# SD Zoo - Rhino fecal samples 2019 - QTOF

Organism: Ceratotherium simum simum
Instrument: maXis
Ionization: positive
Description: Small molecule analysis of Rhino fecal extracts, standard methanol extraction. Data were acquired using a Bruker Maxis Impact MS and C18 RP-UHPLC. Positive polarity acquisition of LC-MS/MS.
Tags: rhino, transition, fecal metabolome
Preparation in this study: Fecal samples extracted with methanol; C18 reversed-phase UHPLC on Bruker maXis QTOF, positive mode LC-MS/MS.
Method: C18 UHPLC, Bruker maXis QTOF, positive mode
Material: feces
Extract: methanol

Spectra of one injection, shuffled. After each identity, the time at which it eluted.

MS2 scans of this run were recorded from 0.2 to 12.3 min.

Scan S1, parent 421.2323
strong (>30%): 421.2329 [precursor] 146.9816 [C2H5NaO4P+] 321.1433 [C12H27NaO6P+] 221.0540 [C6H15NaO5P+]
medium (5-30%): 419.1831 203.0428 [C6H13NaO4P+] 322.1432 121.1015 [C9H13+] 256.1917 209.0821 419.2856 247.1171 147.1137 193.0843 [C11H13O3+]
ID: Likely formula C18H39O7P ([M+Na]+, ion C18H39NaO7P+). Likely class: Organic phosphoric acids and derivatives. Confidence 0.97. Retention time: 6.7 min.
Possible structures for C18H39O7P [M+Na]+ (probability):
Tri(butoxyethyl)phosphate, CCCCOCCOP(=O)(OCCOCCCC)OCCOCCCC (17%)
none of these (83%)

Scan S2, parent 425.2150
strong (>30%): 237.1078 [C11H18NaO4+] 195.0985 [C9H16NaO3+] 123.0404 [C5H8NaO2+] 179.0678 295.1529 [C16H23O5+]
medium (5-30%): 425.2136 [precursor] 423.2316 181.0828 [C8H14NaO3+] 235.1319 [C14H19O3+] 209.0777 [C9H14NaO4+] 223.0930 [C10H16NaO4+] 193.0828 [C9H14NaO3+] 163.0718 [C8H12NaO2+] 251.1264 [C14H19O4+]
ID: Likely formula C20H34O8 ([M+Na]+, ion C20H34NaO8+). Confidence 0.91. Retention time: 10.6 min.

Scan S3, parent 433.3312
strong (>30%): 397.3101 [C27H41O2+ (2 H2O lost)] 255.2118 415.3188 [C27H43O3+ (H2O lost)] 273.2210 [C19H29O+]
medium (5-30%): 159.1180 395.2922 413.3018 145.0998 [C11H13+] 185.1305 [C14H17+] 398.3130 213.1647 199.1460 [C15H19+] 215.1794 [C16H23+] 107.0851 [C8H11+]
ID: Ion formula C27H45O4+; adduct and structure open. Confidence 1.00. Retention time: 6.7 min.

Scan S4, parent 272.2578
strong (>30%): 254.2467 [C16H32NO+ (H2O lost)]
medium (5-30%): 100.0755 [C5H10NO+] 272.2596 [precursor] 255.2503 86.0587 [C4H8NO+] 256.2633 106.0850 [C4H12NO2+] 102.0915 [C5H12NO+]
weak (<5%): 116.0032 177.0161
ID: Likely formula C16H33NO2 ([M+H]+, ion C16H34NO2+). Confidence 0.80. Retention time: 5.4 min.
Possible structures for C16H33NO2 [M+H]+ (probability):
CCCCCCCCCCCCN1CCOC(O)C1 (in silico) (11%)
none of these (89%)

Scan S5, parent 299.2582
strong (>30%): 95.0850 [C7H11+] 81.0695 [C6H9+] 99.0794 [C6H11O+] 83.0841 [C6H11+] 109.1005 [C8H13+]
medium (5-30%): 147.1148 [C11H15+] 133.1003 [C10H13+] 71.0846 [C5H11+] 161.1307 [C12H17+] 107.0861 [C8H11+] 69.0684 [C5H9+] 85.0642 [C5H9O+] 93.0680 91.0538 [C7H7+]
ID: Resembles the [M+H]+ spectrum of FA 18:2;O (m/z 297.2424); the precursor differs by +H2. 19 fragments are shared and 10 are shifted. So [M+H]+ of C18H34O3. The scaffold is a hypothesis. Retention time: 7.2 min.

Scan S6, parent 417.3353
strong (>30%): 119.0850 [C9H11+]
medium (5-30%): 381.3185 145.0999 [C11H13+] 107.0847 [C8H11+] 169.0998 [C13H13+] 157.1004 [C12H13+] 399.3275 135.0810 251.1799 143.0850 [C11H11+] 120.0896 225.1648 223.1479 [C17H19+] 197.1301 [C15H17+]
ID: Ion formula C27H45O3+; adduct and structure open. Confidence 1.00. Retention time: 5.9 min.
Possible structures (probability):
Calcitriol, C=C1C(=CC=C2CCCC3(C)C2CCC3C(C)CCCC(C)(C)O)CC(O)CC1O as [M+H]+ (30%)
Tacalcitol, C=C1C(=CC=C2CCCC3(C)C2CCC3C(C)CCC(O)C(C)C)CC(O)CC1O as [M+H]+ (12%)
CC(CCCC(C)(C)O)C1CCC2C(=CC=C3CC(O)CC(O)C3CO)CCCC21C as [M+H-H2O]+ (4%)
none of these (54%)

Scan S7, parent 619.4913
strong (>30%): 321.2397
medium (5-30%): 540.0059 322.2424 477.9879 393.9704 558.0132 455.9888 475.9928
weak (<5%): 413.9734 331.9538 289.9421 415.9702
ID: Ion formula C36H68NaO6+; adduct and structure open. Confidence 0.90. Retention time: 7.3 min.

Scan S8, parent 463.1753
strong (>30%): 253.0859 [C16H13O3+] 279.0992 [C18H15O3+] 133.0644 [C9H9O+]
medium (5-30%): 254.0893 445.1659 145.0644 [C10H9O+] 295.0943 [C18H15O4+] 261.0919 427.1525 [C27H23O5+ (2 H2O lost)] 107.0480 [C7H7O+] 152.0542 381.1482 [C26H21O3+ (CH6O4 lost)] 391.1297 [C27H19O3+ (H8O4 lost)] 128.1060
ID: Ion formula C27H27O7+; adduct and structure open. Confidence 0.95. Retention time: 4.5 min.

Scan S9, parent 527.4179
strong (>30%): 527.4170 [precursor]
medium (5-30%): 100.0751 [C5H10NO+] 171.1488 [C9H19N2O+] 298.2381 [C17H32NO3+] 411.3236 287.2443
weak (<5%): 509.4048 [C28H53N4O4+ (H2O lost)] 428.3497 369.3120 [C26H41O+] 299.2401 510.3976 485.4086 154.1216 [C9H16NO+] 172.1510
ID: Likely formula C28H54N4O5 ([M+H]+, ion C28H55N4O5+). Confidence 0.96. Retention time: 4.4 min.

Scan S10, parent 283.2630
strong (>30%): 93.0687 [C7H9+] 135.1161 [C10H15+] 121.1007 [C9H13+] 97.0641 [C6H9O+] 107.0851 [C8H11+] 97.1004 [C7H13+] 149.1319 [C11H17+] 95.0848 [C7H11+] 109.1001 [C8H13+] 83.0842 [C6H11+] 81.0690 [C6H9+] 79.0538 [C6H7+] 69.0688 [C5H9+] 125.0949 [C8H13O+]
ID: Ion formula C18H35O2+; adduct and structure open. Likely class: Fatty Acyls. Confidence 1.00. Retention time: 7.1 min.

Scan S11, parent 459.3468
strong (>30%): 187.1475 [C14H19+] 233.1554 177.1621 [C13H21+] 175.1474 [C13H19+] 201.1626 [C15H21+] 145.0999 [C11H13+] 189.1651 173.1314 [C13H17+] 119.0847 [C9H11+] 247.1673 [C16H23O2+]
medium (5-30%): 161.1308 [C12H17+] 203.1784 [C15H23+] 95.0840 [C7H11+] 205.1577 [C14H21O+]
ID: Likely formula C29H46O4 ([M+H]+, ion C29H47O4+). Confidence 0.97. Retention time: 6.0 min.

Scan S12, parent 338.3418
strong (>30%): 97.1004 [C7H13+] 135.1164 [C10H15+] 83.0849 [C6H11+] 338.3421 [precursor] 121.1002 [C9H13+] 95.0851 [C7H11+] 100.0754 [C5H10NO+] 107.0846 [C8H11+] 114.0907 [C6H12NO+] 128.1061 [C7H14NO+] 97.0637 [C6H9O+] 149.1320 [C11H17+] 109.1008 [C8H13+] 163.1476 [C12H19+]
ID: Ion formula C22H44NO+; adduct and structure open. Likely class: Fatty Acyls. Confidence 1.00. Retention time: 9.1 min.

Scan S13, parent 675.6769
strong (>30%): 338.3420 [C22H44NO+] 321.3147 [C22H41O+]
medium (5-30%): 339.3453 303.3044 [C22H39+] 111.1167 [C8H15+] 109.1005 [C8H13+] 142.1203 95.0841 [C7H11+] 322.3185 97.0998 [C7H13+] 83.0843 [C6H11+] 135.1165 [C10H15+] 163.1467 [C12H19+]
weak (<5%): 139.1109 [C9H15O+]
ID: Ion formula C44H87N2O2+; adduct and structure open. Confidence 0.99. Retention time: 9.2 min.

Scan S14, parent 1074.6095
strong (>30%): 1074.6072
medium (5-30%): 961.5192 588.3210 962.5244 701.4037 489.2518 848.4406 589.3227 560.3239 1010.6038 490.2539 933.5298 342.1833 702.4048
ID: Likely formula C56H83N9O10S ([M+H]+, ion C56H84N9O10S+). Confidence 0.95. Retention time: 6.0 min.
Possible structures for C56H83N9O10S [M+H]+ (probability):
CCC(C)C1N=C(O)C(CC(C)C)N=C(O)C(CC[S+](C)[O-])N=C(O)C(C(C)CC)N=C(O)C(C(C)C)N=C(O)C(Cc2ccccc2)N=C(O)C(Cc2ccccc2)N=C(O)C2CCCN2C(=O)C2CCCN2C1=O (49%)
Cyclolinopeptide C, CCC(C)C1NC(=O)C(CC[S+](C)[O-])NC(=O)C(C(C)CC)NC(=O)C(C(C)C)NC(=O)C(Cc2ccccc2)NC(=O)C(Cc2ccccc2)NC(=O)C2CCCN2C(=O)C2CCCN2C(=O)C(C(C)CC)NC1=O (18%)
none of these (33%)
